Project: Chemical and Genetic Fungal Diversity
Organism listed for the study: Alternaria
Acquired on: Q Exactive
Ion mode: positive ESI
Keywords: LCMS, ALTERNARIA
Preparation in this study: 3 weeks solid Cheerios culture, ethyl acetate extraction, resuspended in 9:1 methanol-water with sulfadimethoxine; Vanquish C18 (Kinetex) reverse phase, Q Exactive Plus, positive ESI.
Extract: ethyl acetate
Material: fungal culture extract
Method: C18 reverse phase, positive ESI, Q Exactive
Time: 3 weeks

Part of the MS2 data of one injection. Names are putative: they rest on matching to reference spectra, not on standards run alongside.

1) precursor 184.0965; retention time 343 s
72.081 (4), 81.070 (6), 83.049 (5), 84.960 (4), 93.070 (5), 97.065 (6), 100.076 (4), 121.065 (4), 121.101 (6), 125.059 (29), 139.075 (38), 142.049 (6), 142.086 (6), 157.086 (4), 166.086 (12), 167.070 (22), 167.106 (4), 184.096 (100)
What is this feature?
Ion C9H14NO3+, likely [M+H]+ of C9H13NO3; structure open. Estimated probability 0.92.
Peaks: 72.081 C4H10N+ | 81.070 C6H9+ | 83.049 C5H7O+ | 93.070 C7H9+ loss of C2H5NO3 | 97.065 C6H9O+ loss of C3H5NO2 | 100.076 C5H10NO+ loss of C4H4O2 | 121.065 C8H9O+ loss of CH5NO2 | 125.059 C7H9O2+ loss of C2H5NO | 139.075 C8H11O2+ loss of CH3NO | 142.049 C6H8NO3+ loss of C3H6 | 142.086 C7H12NO2+ loss of C2H2O | 157.086 C8H13O3+ loss of HCN | 166.086 C9H12NO2+ loss of H2O | 167.070 C9H11O3+ loss of NH3 | 184.096 C9H14NO3+ precursor
Structure candidates for C9H13NO3 [M+H]+, most likely first: 3-Aipta, CC(=O)C1=C(O)C(C(C)C)NC1=O: 0.20 | something else: 0.80

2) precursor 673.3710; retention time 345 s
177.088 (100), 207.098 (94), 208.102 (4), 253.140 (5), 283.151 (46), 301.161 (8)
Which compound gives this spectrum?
Not annotated.

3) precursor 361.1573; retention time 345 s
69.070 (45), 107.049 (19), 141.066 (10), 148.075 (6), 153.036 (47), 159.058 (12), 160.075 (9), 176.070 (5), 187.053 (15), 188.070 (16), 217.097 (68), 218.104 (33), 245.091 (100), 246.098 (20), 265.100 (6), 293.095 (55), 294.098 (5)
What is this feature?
Fusaperazine E, C19H24N2O3S, [M+H]+, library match (level 2). SMILES c1(OCC=C(C)C)ccc(C=C2C(=O)N(C)C(SC)C(=O)N2C)cc1.
Peaks: 69.070 C5H9+ (piece *CC=C(C)C) | 107.049 C7H7O+ | 141.066 C6H9N2O2+ | 148.075 C9H10NO+ | 153.036 C8H9OS+ | 159.058 C6H11N2OS+ | 160.075 C10H10NO+ | 176.070 C10H10NO2+ | 188.070 C11H10NO2+ | 217.097 C12H13N2O2+ | 218.104 C12H14N2O2+• | 245.091 C13H13N2O3+ | 265.100 C13H17N2O2S+ loss of C6H8O | 293.095 C14H17N2O3S+ (piece *Oc1ccc(C=C2C(=O)N(C)C(SC)C(=O)N2C)cc1)

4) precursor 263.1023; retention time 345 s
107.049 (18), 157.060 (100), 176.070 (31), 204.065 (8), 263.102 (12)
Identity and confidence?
Ion C13H15N2O4+, likely [M+H]+ of C13H14N2O4; structure open. Estimated probability 0.92.
Peaks: 107.049 C7H7O+ | 157.060 C6H9N2O3+ | 176.070 C10H10NO2+ loss of C3H5NO2 | 204.065 C11H10NO3+ loss of C2H5NO | 263.102 C13H15N2O4+ precursor
Structure candidates for C13H14N2O4 [M+H]+, most likely first: CN1C(=O)C(=O)N(C)C(Cc2ccc(O)cc2)C1=O (in silico): 0.21 | something else: 0.79

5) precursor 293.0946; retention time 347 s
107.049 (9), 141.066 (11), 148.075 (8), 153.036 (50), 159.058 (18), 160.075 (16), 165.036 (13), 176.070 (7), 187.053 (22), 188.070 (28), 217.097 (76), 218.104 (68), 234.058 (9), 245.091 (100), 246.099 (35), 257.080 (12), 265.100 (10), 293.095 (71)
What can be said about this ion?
Ion C14H17N2O3S+, likely [M+H]+ of C14H16N2O3S; structure open. Estimated probability 1.00.
Peaks: 107.049 C7H7O+ | 141.066 C6H9N2O2+ | 148.075 C9H10NO+ | 153.036 C8H9OS+ | 159.058 C6H11N2OS+ | 160.075 C10H10NO+ | 165.036 C9H9OS+ | 176.070 C10H10NO2+ | 187.053 C7H11N2O2S+ | 188.070 C11H10NO2+ | 217.097 C12H13N2O2+ loss of C2H4OS | 218.104 C12H14N2O2+• | 234.058 C12H12NO2S+ loss of C2H5NO | 245.091 C13H13N2O3+ loss of CH4S | 246.099 C13H14N2O3+• | 265.100 C13H17N2O2S+ loss of CO | 293.095 C14H17N2O3S+ precursor
Structure candidates for C14H16N2O3S [M+H]+, most likely first: CSC1C(=O)N(C)C(=Cc2ccc(O)cc2)C(=O)N1C (in silico): 0.15 | something else: 0.85

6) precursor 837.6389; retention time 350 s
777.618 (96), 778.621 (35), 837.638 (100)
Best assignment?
No annotation.

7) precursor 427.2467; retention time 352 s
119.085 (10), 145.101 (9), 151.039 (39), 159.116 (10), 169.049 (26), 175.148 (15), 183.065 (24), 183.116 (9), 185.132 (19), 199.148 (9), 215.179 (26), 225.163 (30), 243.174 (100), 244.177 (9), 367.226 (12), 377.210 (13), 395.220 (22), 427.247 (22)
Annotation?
Composition C26H35O5+; not identified further. Estimated probability 0.99.
Peaks: 119.085 C9H11+ | 145.101 C11H13+ | 151.039 C8H7O3+ | 159.116 C12H15+ | 169.049 C8H9O4+ | 175.148 C13H19+ | 183.065 C9H11O4+ | 183.116 C14H15+ | 185.132 C14H17+ | 199.148 C15H19+ | 215.179 C16H23+ | 225.163 C17H21+ | 243.174 C17H23O+ | 367.226 C24H31O3+ loss of C2H4O2 | 377.210 C25H29O3+ loss of CH6O2 | 395.220 C25H31O4+ loss of CH4O | 427.247 C26H35O5+ precursor

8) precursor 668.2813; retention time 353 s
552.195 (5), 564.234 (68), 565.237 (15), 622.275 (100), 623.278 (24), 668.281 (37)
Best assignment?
Unknown.

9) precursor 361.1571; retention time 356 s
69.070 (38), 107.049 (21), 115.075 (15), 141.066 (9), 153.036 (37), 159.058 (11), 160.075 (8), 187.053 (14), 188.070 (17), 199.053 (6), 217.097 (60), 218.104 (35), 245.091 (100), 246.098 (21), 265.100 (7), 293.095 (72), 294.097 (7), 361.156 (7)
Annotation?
C19H24N2O3S, seen as [M+H]+. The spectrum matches Fusaperazine E, CSC1C(=O)N(C)C(=Cc2ccc(OCC=C(C)C)cc2)C(=O)N1C (MSI level 2).
Peaks: 69.070 C5H9+ (piece *CC=C(C)C) | 107.049 C7H7O+ | 141.066 C6H9N2O2+ | 153.036 C8H9OS+ | 159.058 C6H11N2OS+ | 160.075 C10H10NO+ | 188.070 C11H10NO2+ | 217.097 C12H13N2O2+ | 218.104 C12H14N2O2+• | 245.091 C13H13N2O3+ | 265.100 C13H17N2O2S+ loss of C6H8O | 293.095 C14H17N2O3S+ (piece *Oc1ccc(C=C2C(=O)N(C)C(SC)C(=O)N2C)cc1) | 361.156 C19H25N2O3S+ precursor

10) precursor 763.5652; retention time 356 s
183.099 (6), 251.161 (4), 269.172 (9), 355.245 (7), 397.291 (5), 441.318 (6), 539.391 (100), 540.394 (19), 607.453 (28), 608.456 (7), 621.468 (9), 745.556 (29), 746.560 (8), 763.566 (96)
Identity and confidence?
Unknown.

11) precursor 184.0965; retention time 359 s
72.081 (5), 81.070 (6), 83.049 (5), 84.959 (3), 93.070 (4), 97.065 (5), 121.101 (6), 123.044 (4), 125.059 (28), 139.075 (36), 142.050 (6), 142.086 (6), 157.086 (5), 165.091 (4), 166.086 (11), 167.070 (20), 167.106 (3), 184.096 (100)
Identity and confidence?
Ion C9H14NO3+, likely [M+H]+ of C9H13NO3; structure open. Estimated probability 0.93.
Peaks: 72.081 C4H10N+ | 81.070 C6H9+ | 83.049 C5H7O+ | 93.070 C7H9+ loss of C2H5NO3 | 97.065 C6H9O+ loss of C3H5NO2 | 123.044 C7H7O2+ loss of C2H7NO | 125.059 C7H9O2+ loss of C2H5NO | 139.075 C8H11O2+ loss of CH3NO | 142.050 C6H8NO3+ loss of C3H6 | 142.086 C7H12NO2+ loss of C2H2O | 157.086 C8H13O3+ loss of HCN | 166.086 C9H12NO2+ loss of H2O | 167.070 C9H11O3+ loss of NH3 | 184.096 C9H14NO3+ precursor
Structure candidates for C9H13NO3 [M+H]+, most likely first: 3-Aipta, CC(=O)C1=C(O)C(C(C)C)NC1=O: 0.20 | something else: 0.80

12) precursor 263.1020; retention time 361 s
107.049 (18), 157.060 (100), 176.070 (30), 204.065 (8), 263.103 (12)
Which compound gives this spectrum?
Composition C13H15N2O4+; not identified further. Estimated probability 0.96.
Peaks: 107.049 C7H7O+ | 157.060 C6H9N2O3+ | 176.070 C10H10NO2+ loss of C3H5NO2 | 204.065 C11H10NO3+ loss of C2H5NO | 263.103 C13H15N2O4+ precursor

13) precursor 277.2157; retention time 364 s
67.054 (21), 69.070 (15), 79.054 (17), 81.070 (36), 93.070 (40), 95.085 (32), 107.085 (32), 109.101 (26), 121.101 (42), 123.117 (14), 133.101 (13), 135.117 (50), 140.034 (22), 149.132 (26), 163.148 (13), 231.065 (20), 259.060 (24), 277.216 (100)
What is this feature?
Composition C18H29O2+; not identified further. Possibly formed in the source. Estimated probability 1.00.
Peaks: 67.054 C5H7+ | 69.070 C5H9+ | 79.054 C6H7+ | 81.070 C6H9+ | 93.070 C7H9+ | 95.085 C7H11+ | 107.085 C8H11+ | 109.101 C8H13+ | 121.101 C9H13+ | 123.117 C9H15+ | 133.101 C10H13+ | 135.117 C10H15+ | 149.132 C11H17+ | 163.148 C12H19+ | 277.216 C18H29O2+ precursor

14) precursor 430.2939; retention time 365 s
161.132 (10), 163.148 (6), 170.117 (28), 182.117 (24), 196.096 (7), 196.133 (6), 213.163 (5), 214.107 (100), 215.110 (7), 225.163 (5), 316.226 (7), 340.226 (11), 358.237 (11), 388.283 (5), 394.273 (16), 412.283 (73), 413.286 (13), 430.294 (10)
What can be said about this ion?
C26H39NO4, [M+H]+, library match (level 2). SMILES CCC(C)c1c(O)c(C(=O)C2C3C(C)CC(C)CC3C=CC2C2(C)OC2C)c(O)n1C.
Peaks: 161.132 C12H17+ | 163.148 C12H19+ | 170.117 C9H16NO2+ (piece *c1c(O)c(C(C)CC)n(C)c1O) | 182.117 C10H16NO2+ | 196.096 C10H14NO3+ (piece *C(=O)c1c(O)c(C(C)CC)n(C)c1O) | 196.133 C11H18NO2+ | 213.163 C16H21+ | 214.107 C10H16NO4+ | 225.163 C17H21+ | 316.226 C20H30NO2+ | 340.226 C22H30NO2+ loss of C4H10O2 | 358.237 C22H32NO3+ (piece *C1C=CC2CC(C)CC(C)C2C1C(=O)c1c(O)c(C(C)CC)n(C)c1O) | 388.283 C24H38NO3+ loss of C2H2O | 394.273 C26H36NO2+ loss of 2 H2O | 412.283 C26H38NO3+ loss of H2O | 430.294 C26H40NO4+ precursor

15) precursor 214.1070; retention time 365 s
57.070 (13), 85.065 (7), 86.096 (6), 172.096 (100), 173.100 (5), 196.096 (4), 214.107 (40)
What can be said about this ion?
Composition C10H16NO4+; not identified further. Estimated probability 1.00.
Peaks: 57.070 C4H9+ | 85.065 C5H9O+ | 86.096 C5H12N+ | 172.096 C8H14NO3+ loss of C2H2O | 196.096 C10H14NO3+ loss of H2O | 214.107 C10H16NO4+ precursor

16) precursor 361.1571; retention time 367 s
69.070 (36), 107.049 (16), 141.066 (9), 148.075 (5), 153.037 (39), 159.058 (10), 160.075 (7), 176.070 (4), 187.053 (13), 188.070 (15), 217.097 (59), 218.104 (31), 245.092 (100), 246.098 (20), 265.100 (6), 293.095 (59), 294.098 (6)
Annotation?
Level 2: Fusaperazine E | C19H24N2O3S | [M+H]+ | CSC1C(=O)N(C)C(=Cc2ccc(OCC=C(C)C)cc2)C(=O)N1C.
Peaks: 69.070 C5H9+ (piece *CC=C(C)C) | 107.049 C7H7O+ | 141.066 C6H9N2O2+ | 148.075 C9H10NO+ | 153.037 C8H9OS+ | 159.058 C6H11N2OS+ | 160.075 C10H10NO+ | 176.070 C10H10NO2+ | 188.070 C11H10NO2+ | 217.097 C12H13N2O2+ | 218.104 C12H14N2O2+• | 245.092 C13H13N2O3+ | 265.100 C13H17N2O2S+ loss of C6H8O | 293.095 C14H17N2O3S+ (piece *Oc1ccc(C=C2C(=O)N(C)C(SC)C(=O)N2C)cc1)

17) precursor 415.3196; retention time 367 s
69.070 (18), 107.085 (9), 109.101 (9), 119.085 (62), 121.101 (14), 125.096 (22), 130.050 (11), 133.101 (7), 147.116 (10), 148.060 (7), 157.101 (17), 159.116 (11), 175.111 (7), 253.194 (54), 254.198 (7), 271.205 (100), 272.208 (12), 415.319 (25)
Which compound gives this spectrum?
C27H42O3, [M+H]+: diosgenin or an isomer (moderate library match). C1CC2C(CC=C3CC(O)CCC32C)C2CC3OC4(CCC(C)CO4)C(C)C3C12C.
Peaks: 107.085 C8H11+ | 109.101 C8H13+ | 119.085 C9H11+ | 121.101 C9H13+ | 125.096 C8H13O+ | 133.101 C10H13+ | 147.116 C11H15+ | 157.101 C12H13+ | 159.116 C12H15+ | 175.111 C12H15O+ | 253.194 C19H25+ | 271.205 C19H27O+ | 415.319 C27H43O3+ precursor

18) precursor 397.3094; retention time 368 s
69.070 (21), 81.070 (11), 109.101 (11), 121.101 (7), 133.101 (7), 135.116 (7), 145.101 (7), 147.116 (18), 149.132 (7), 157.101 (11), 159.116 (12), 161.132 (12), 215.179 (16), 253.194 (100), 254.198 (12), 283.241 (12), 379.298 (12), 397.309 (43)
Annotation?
Composition C27H41O2+; not identified further. Estimated probability 1.00.
Peaks: 69.070 C5H9+ | 81.070 C6H9+ | 109.101 C8H13+ | 121.101 C9H13+ | 133.101 C10H13+ | 135.116 C10H15+ | 145.101 C11H13+ | 147.116 C11H15+ | 149.132 C11H17+ | 157.101 C12H13+ | 159.116 C12H15+ | 161.132 C12H17+ | 215.179 C16H23+ | 253.194 C19H25+ | 283.241 C21H31+ | 379.298 C27H39O+ loss of H2O | 397.309 C27H41O2+ precursor

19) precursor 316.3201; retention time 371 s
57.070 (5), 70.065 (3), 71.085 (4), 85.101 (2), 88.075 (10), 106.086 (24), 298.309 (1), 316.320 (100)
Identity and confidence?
Composition C19H42NO2+; not identified further. Estimated probability 1.00.
Peaks: 57.070 C4H9+ | 71.085 C5H11+ | 85.101 C6H13+ | 298.309 C19H40NO+ loss of H2O | 316.320 C19H42NO2+ precursor

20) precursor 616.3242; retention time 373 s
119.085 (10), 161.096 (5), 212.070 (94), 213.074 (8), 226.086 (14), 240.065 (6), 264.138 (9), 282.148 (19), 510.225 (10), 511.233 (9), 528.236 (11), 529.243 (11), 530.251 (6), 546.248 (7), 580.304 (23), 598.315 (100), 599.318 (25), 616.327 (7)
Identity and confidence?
Formula only (level 4): ion C38H47FNO3S+; adduct uncertain.
Peaks: 119.085 C9H11+ | 161.096 C11H13O+ | 212.070 C13H10NO2+ | 226.086 C14H12NO2+ | 240.065 C14H10NO3+ | 264.138 C18H18NO+ | 282.148 C18H20NO2+ | 528.236 C33H35FNO2S+ loss of C5H12O | 529.243 C33H36FNO2S+• | 530.251 C33H37FNO2S+ loss of C5H10O | 546.248 C33H37FNO3S+ loss of C5H10 | 580.304 C38H43FNOS+ loss of 2 H2O | 598.315 C38H45FNO2S+ loss of H2O | 616.327 C38H47FNO3S+ precursor
